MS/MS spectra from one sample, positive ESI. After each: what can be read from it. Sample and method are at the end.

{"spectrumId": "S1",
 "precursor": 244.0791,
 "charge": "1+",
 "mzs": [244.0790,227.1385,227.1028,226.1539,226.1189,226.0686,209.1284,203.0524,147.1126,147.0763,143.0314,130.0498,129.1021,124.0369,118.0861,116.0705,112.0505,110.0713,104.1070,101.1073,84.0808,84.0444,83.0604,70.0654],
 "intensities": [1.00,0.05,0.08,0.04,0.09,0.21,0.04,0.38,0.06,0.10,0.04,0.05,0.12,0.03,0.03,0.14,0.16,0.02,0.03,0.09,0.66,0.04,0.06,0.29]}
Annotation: Fragments: 203.0524 C6H12NaO6+, 84.0808 C5H10N+. C8H15NNaO6+; most likely C8H15NO6 as [M+Na]+. No structure assigned. It comes off at 0.3 min.
Ranked candidates for C8H15NO6 [M+Na]+: N-Acetyl-D-Mannosamine, CC(=O)NC(C=O)C(O)C(O)C(O)CO, p=15% | N-acetylglucosamine, CC(=O)NC1C(O)OC(CO)C(O)C1O, p=6% | not listed, p=79%

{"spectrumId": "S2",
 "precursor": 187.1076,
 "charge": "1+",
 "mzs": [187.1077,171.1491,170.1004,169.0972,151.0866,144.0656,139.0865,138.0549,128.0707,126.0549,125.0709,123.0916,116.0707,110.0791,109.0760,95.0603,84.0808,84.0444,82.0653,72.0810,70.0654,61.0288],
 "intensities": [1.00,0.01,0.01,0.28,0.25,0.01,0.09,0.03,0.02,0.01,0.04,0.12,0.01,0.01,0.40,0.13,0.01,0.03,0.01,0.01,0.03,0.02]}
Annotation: C8H15N2O3+; most likely C8H14N2O3 as [M+H]+. No structure assigned. It comes off at 0.3 min.

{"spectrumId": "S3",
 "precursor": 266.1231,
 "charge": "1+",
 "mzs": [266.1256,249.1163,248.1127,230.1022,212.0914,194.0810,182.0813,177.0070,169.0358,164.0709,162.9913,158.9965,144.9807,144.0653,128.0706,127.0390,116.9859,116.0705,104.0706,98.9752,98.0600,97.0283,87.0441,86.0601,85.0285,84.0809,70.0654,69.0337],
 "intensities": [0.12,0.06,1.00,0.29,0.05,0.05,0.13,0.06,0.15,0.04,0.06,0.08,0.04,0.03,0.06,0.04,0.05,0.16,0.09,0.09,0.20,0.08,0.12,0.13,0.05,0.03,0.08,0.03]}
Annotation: Assigned ions: 248.1127 C10H18NO6+, 230.1022 C10H16NO5+, 98.0600 C5H8NO+. C10H20NO7+; most likely C10H19NO7 as [M+H]+. No structure assigned. It comes off at 0.3 min.
Ranked candidates for C10H19NO7 [M+H]+: 1-[(3-carboxypropyl)amino]-1-deoxy-fructofuranose, O=C(O)CCCNCC1(O)OC(CO)C(O)C1O, p=30% | O=C(O)CCCNCC1(O)OCC(O)C(O)C1O, p=9% | O=C(O)CCCNC1C(O)OC(CO)C(O)C1O, p=6% | O=C(O)CCCNCC(=O)C(O)C(O)C(O)CO, p=4% | O=C(O)CCCNCC1OC(O)(CO)C(O)C1O, p=3% | not listed, p=48%

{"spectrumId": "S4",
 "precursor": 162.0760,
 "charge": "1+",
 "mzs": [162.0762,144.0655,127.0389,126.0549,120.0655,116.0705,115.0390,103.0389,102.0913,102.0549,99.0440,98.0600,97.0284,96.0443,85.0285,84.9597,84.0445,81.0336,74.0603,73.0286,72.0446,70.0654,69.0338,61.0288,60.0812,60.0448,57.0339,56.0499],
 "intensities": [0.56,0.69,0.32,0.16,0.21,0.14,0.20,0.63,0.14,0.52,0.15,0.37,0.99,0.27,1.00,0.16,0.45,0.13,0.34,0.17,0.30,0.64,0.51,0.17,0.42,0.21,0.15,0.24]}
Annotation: Peaks explained: 144.0655 C6H10NO3+, 97.0284 C5H5O2+, 85.0285 C4H5O2+, 70.0654 C4H8N+. Composition C6H12NO4+; not identified further. It comes off at 0.3 min.

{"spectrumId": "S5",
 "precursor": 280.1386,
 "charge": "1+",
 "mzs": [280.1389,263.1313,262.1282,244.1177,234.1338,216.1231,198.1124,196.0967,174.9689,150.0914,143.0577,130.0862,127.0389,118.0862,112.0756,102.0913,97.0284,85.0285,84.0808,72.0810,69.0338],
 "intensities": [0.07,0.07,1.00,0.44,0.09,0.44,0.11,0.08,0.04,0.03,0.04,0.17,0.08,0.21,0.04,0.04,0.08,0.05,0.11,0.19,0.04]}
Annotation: Assigned ions: 262.1282 C11H20NO6+, 244.1177 C11H18NO5+, 216.1231 C10H18NO4+, 198.1124 C10H16NO3+, 118.0862 C5H12NO2+, 72.0810 C4H10N+. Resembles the [M+H]+ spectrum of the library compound (CC(C)CC(NC(C=O)C(O)C(O)C(O)CO)C(=O)O, m/z 294.1547); the precursor differs by -CH2. 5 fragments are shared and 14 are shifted. Formula C11H21NO7, [M+H]+. The formula is firmer than the structure. It comes off at 0.3 min.

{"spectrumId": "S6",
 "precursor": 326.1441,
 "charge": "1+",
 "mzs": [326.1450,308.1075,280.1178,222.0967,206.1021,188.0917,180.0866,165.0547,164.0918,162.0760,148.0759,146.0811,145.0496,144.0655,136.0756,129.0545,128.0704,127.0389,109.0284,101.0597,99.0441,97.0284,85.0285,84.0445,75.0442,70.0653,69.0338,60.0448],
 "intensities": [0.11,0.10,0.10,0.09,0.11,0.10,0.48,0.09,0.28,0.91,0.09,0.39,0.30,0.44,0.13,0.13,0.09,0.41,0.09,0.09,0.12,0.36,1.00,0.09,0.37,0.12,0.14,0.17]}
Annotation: Peaks explained: 180.0866 C6H14NO5+, 162.0760 C6H12NO4+, 146.0811 C6H12NO3+, 144.0655 C6H10NO3+, 127.0389 C6H7O3+, 85.0285 C4H5O2+. Composition C12H24NO9+; not identified further. It comes off at 0.3 min.

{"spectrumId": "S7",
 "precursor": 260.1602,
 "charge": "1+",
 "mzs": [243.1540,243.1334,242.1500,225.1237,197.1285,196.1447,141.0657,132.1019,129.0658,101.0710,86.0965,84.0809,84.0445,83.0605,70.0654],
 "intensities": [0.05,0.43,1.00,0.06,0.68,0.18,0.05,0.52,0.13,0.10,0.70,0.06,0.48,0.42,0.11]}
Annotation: Peaks explained: 243.1334 C11H19N2O4+, 242.1500 C11H20N3O3+, 197.1285 C10H17N2O2+, 132.1019 C6H14NO2+, 86.0965 C5H12N+, 84.0445 C4H6NO+. C11H22N3O4+; most likely C11H21N3O4 as [M+H]+. No structure assigned. It comes off at 0.5 min.
Ranked candidates for C11H21N3O4 [M+H]+: Gln-Ile, CCC(C)C(NC(=O)C(N)CCC(N)=O)C(=O)O, p=10% | Gln-Leu, CC(C)CC(NC(=O)C(N)CCC(N)=O)C(=O)O, p=6% | not listed, p=84%

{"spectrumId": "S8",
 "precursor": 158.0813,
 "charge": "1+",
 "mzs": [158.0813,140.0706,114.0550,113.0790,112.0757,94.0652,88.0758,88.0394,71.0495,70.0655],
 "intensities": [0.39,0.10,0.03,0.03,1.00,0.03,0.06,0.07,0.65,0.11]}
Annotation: Peaks explained: 112.0757 C6H10NO+, 71.0495 C4H7O+, 70.0655 C4H8N+. C7H12NO3+; most likely C7H11NO3 as [M+H]+. No structure assigned. It comes off at 0.6 min.

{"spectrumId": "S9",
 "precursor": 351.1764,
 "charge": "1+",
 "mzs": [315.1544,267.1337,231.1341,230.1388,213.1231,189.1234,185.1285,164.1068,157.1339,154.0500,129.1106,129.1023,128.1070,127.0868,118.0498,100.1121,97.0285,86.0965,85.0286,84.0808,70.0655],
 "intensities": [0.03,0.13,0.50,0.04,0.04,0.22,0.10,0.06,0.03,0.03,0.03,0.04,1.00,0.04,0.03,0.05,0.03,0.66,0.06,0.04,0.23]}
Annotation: Fragment formulas: 231.1341 C10H19N2O4+, 128.1070 C7H14NO+, 86.0965 C5H12N+, 70.0655 C4H8N+. C14H27N2O8+; most likely C14H26N2O8 as [M+H]+. No structure assigned. Likely class: Carboxylic acids and derivatives. It comes off at 0.6 min.

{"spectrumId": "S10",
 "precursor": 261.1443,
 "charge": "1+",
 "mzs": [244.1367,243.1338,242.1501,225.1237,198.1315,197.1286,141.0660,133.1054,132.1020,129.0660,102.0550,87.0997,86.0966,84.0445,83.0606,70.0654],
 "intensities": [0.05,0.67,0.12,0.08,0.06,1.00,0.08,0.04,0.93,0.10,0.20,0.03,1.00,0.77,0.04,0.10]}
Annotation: Assigned ions: 197.1286 C10H17N2O2+, 86.0966 C5H12N+. C11H21N2O5+; most likely C11H20N2O5 as [M+H]+. No structure assigned. It comes off at 0.6 min.
Ranked candidates for C11H20N2O5 [M+H]+: glutamylisoleucine, CCC(C)C(NC(=O)C(N)CCC(=O)O)C(=O)O, p=43% | Glu-Leu, CC(C)CC(NC(=O)C(N)CCC(=O)O)C(=O)O, p=3% | gamma-Glu-Ile, CCC(C)C(NC(=O)CCC(N)C(=O)O)C(=O)O, p=3% | not listed, p=51%

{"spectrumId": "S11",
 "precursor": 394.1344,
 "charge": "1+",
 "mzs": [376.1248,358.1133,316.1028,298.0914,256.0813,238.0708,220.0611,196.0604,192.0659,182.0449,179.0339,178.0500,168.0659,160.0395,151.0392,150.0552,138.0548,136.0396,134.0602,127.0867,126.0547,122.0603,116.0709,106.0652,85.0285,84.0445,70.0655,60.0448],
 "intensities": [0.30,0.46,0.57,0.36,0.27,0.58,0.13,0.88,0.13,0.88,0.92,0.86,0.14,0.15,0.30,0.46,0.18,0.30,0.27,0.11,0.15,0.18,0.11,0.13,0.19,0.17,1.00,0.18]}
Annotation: Peaks explained: 196.0604 C9H10NO4+, 179.0339 C9H7O4+, 70.0655 C4H8N+. Composition C15H24NO11+; not identified further. It comes off at 0.6 min.

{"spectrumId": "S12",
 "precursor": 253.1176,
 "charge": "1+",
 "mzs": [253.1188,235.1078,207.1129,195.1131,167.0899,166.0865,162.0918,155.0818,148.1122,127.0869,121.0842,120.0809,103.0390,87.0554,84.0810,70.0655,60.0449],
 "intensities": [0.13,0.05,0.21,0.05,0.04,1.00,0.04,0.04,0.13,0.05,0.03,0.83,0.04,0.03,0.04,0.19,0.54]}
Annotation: Peaks explained: 207.1129 C11H15N2O2+, 166.0865 C9H12NO2+, 120.0809 C8H10N+, 60.0449 C2H6NO+. Level 3: C12H16N2O4 | [M+H]+ | Ser-phe or isomer | NC(CO)C(=O)NC(Cc1ccccc1)C(=O)O. It comes off at 0.7 min.

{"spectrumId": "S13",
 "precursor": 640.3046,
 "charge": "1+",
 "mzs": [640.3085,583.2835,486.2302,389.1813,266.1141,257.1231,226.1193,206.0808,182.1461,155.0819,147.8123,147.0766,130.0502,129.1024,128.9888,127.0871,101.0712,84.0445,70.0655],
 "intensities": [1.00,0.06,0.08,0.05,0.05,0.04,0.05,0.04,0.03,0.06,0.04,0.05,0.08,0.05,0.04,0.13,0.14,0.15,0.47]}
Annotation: C29H43N7NaO8+; most likely C29H43N7O8 as [M+Na]+. No structure assigned. This ion alone may not settle the call. It comes off at 0.7 min.

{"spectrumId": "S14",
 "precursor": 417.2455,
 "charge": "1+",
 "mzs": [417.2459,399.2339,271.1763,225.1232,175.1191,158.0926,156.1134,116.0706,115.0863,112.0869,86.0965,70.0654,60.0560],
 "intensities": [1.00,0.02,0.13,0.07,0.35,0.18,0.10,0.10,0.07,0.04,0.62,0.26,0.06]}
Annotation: C17H33N6O6+; most likely C17H32N6O6 as [M+H]+. No structure assigned. It comes off at 0.7 min.

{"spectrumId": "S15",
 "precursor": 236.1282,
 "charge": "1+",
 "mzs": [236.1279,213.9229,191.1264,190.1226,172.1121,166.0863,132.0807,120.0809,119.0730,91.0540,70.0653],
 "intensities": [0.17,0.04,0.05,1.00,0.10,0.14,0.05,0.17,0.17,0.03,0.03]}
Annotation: Fragment formulas: 190.1226 C12H16NO+, 172.1121 C12H14N+, 166.0863 C9H12NO2+, 132.0807 C9H10N+, 120.0809 C8H10N+. C13H18NO3+; most likely C13H17NO3 as [M+H]+. No structure assigned. Likely class: Carboxylic acids and derivatives. It comes off at 0.8 min.
Ranked candidates for C13H17NO3 [M+H]+: CC(=O)C(C)NC(Cc1ccccc1)C(=O)O (in silico), p=19% | not listed, p=81%

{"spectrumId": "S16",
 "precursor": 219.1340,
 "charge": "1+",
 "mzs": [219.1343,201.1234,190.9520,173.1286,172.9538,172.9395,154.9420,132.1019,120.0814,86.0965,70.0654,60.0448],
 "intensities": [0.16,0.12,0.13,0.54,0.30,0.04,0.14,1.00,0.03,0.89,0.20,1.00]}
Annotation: Assigned ions: 201.1234 C9H17N2O3+, 173.1286 C8H17N2O2+, 132.1019 C6H14NO2+, 86.0965 C5H12N+, 70.0654 C4H8N+, 60.0448 C2H6NO+. Serylleucine, C9H18N2O4, [M+H]+, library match (level 2). SMILES CC(C)CC(NC(=O)C(N)CO)C(=O)O A positional isomer or stereoisomer could give the same spectrum. It comes off at 0.9 min.

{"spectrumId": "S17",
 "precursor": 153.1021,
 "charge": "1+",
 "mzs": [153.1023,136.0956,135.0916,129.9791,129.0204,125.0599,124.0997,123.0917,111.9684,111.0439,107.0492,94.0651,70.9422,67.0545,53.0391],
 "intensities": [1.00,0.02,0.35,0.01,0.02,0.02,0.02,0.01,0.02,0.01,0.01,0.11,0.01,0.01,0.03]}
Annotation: Fragment formulas: 135.0916 C8H11N2+, 94.0651 C6H8N+, 53.0391 C4H5+. C8H13N2O+; most likely C8H12N2O as [M+H]+. No structure assigned. It comes off at 0.9 min.
Ranked candidates for C8H12N2O [M+H]+: (3,5,6-trimethylpyrazin-2-yl)methanol, Cc1nc(C)c(CO)nc1C, p=41% | (2,4,6-trimethylpyrimidin-5-yl)methanol, Cc1nc(C)c(CO)c(C)n1, p=9% | not listed, p=50%

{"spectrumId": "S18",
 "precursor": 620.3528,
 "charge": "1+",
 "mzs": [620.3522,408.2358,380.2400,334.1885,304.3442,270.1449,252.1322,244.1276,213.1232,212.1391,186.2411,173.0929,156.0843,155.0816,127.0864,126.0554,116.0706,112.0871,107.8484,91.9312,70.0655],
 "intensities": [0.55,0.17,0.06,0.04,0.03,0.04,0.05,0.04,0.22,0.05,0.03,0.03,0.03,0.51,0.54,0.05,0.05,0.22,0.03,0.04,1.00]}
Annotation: Peaks explained: 155.0816 C7H11N2O2+, 127.0864 C6H11N2O+, 112.0871 C5H10N3+, 70.0655 C4H8N+. C28H46N9O7+; most likely C28H45N9O7 as [M+H]+. No structure assigned. It comes off at 0.9 min.
Ranked candidates for C28H45N9O7 [M+H]+: NCC(=O)N1CCCC1C(=O)NC(CCCN=C(N)N)C(=O)N1CCCC1C(=O)N1CCCC1C(=O)N1CCCC1C(=O)O, p=36% | not listed, p=64%

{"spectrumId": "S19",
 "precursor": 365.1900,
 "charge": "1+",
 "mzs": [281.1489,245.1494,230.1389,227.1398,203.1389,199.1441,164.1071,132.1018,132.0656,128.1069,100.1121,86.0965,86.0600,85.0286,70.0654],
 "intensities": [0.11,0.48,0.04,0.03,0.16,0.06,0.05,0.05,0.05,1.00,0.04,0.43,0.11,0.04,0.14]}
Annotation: Peaks explained: 245.1494 C11H21N2O4+, 128.1069 C7H14NO+. C15H29N2O8+; most likely C15H28N2O8 as [M+H]+. No structure assigned. It comes off at 1.0 min.

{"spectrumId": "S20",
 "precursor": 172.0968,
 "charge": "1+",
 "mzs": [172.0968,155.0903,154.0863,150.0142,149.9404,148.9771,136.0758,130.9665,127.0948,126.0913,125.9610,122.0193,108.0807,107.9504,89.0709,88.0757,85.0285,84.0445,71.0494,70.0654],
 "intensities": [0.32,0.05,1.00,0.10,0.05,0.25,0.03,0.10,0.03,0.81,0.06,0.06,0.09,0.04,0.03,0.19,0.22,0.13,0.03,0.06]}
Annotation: Assigned ions: 154.0863 C8H12NO2+, 126.0913 C7H12NO+, 85.0285 C4H5O2+. C8H14NO3+; most likely C8H13NO3 as [M+H]+. No structure assigned. It comes off at 1.1 min.

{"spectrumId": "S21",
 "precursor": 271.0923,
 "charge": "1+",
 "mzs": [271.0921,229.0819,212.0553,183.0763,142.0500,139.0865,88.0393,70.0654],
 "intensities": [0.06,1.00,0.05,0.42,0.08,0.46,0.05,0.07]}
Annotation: Fragments: 229.0819 C9H13N2O5+, 183.0763 C8H11N2O3+, 142.0500 C6H8NO3+, 139.0865 C7H11N2O+. C11H15N2O6+; most likely C11H14N2O6 as [M+H]+. No structure assigned. Likely class: Carboxylic acids and derivatives. It comes off at 1.2 min.

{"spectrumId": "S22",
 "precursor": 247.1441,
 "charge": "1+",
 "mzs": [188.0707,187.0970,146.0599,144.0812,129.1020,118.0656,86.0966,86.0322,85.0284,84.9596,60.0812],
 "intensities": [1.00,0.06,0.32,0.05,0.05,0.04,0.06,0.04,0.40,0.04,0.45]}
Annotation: Assigned ions: 188.0707 C11H10NO2+, 85.0284 C4H5O2+, 60.0812 C3H10N+. Composition C14H19N2O2+; not identified further. Likely class: Carboxylic acids and derivatives. It comes off at 1.2 min.

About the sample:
Organism or sample type: Homo sapiens
Acquired on: Q Exactive
Study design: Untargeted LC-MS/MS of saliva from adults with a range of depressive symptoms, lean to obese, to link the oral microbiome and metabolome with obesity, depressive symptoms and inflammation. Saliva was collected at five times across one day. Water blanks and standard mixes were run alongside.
This injection: extract: 80% methanol; time: 16:00 h; material: saliva
Data set: SEED - Saliva Dataset
Keywords: saliva, human, SEED
MassIVE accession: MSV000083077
